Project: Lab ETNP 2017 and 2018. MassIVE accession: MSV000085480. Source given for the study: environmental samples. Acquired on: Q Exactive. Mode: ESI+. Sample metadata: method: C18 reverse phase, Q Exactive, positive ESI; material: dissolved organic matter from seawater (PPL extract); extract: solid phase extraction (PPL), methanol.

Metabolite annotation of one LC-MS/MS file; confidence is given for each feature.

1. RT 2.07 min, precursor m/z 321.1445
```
321.147 <100.00> = C16H21N2O5+ (precursor)
303.135 <13.50> = C16H19N2O4+ loss of H2O
303.098 <11.76>
285.087 <7.60>
275.102 <6.22> = C14H15N2O4+ loss of C2H6O
275.139 <4.57> = C15H19N2O3+ loss of CH2O2
257.091 <4.50>
259.145 <3.13> = C15H19N2O2+ loss of CH2O3
122.060 <2.54> = C7H8NO+
277.155 <2.45> = C15H21N2O3+ loss of CO2
180.102 <2.27> = C10H14NO2+
277.118 <2.26> = C14H17N2O4+ loss of C2H4O
214.086 <1.99> = C13H12NO2+
303.170 <1.98>
261.127 <1.98>
229.122 <1.95>
231.114 <1.80> = C13H15N2O2+ loss of C3H6O3
201.091 <1.77> = C13H13O2+
```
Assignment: Composition C16H21N2O5+; not identified further.

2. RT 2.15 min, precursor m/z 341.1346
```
341.136 <100.00> = C15H21N2O7+ (precursor)
323.124 <71.16> = C15H19N2O6+ loss of H2O
324.107 <31.73>
305.109 <23.58>
277.114 <19.70>
278.102 <18.84> = C14H16NO5+ loss of CH5NO2
295.129 <17.71> = C14H19N2O5+ loss of CH2O2
306.098 <14.72> = C15H16NO6+ loss of H2O + NH3
323.084 <12.84>
259.099 <12.69>
281.113 <11.26> = C13H17N2O5+ loss of C2H4O2
111.044 <10.22> = C6H7O2+
159.080 <10.22> = C11H11O+
231.065 <10.10> = C13H11O4+
189.054 <9.86> = C11H9O3+
173.096 <9.77> = C12H13O+
217.086 <9.63> = C13H13O3+
189.091 <9.56> = C12H13O2+
```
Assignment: Composition C15H21N2O7+; not identified further.

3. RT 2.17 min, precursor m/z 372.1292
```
337.093 <100.00> = C16H17O8+ loss of H2O + NH3
354.120 <70.63>
355.101 <65.90>
319.082 <62.45> = C16H15O7+ loss of 2 H2O + NH3
291.086 <51.12> = C15H15O6+ loss of CH7NO3
309.098 <47.19> = C15H17O7+ loss of CH5NO2
308.113 <42.34> = C15H18NO6+ loss of CH2O2 + H2O
273.077 <41.48>
336.108 <39.50> = C16H18NO7+ loss of 2 H2O
319.118 <39.11>
337.128 <35.50>
273.112 <34.23>
201.091 <32.23> = C13H13O2+
290.104 <31.48> = C15H16NO5+ loss of CH6O4
247.097 <28.32> = C14H15O4+
203.070 <28.18> = C12H11O3+
263.092 <27.79> = C14H15O5+
301.108 <26.79>
```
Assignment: Composition C16H22NO9+; not identified further.
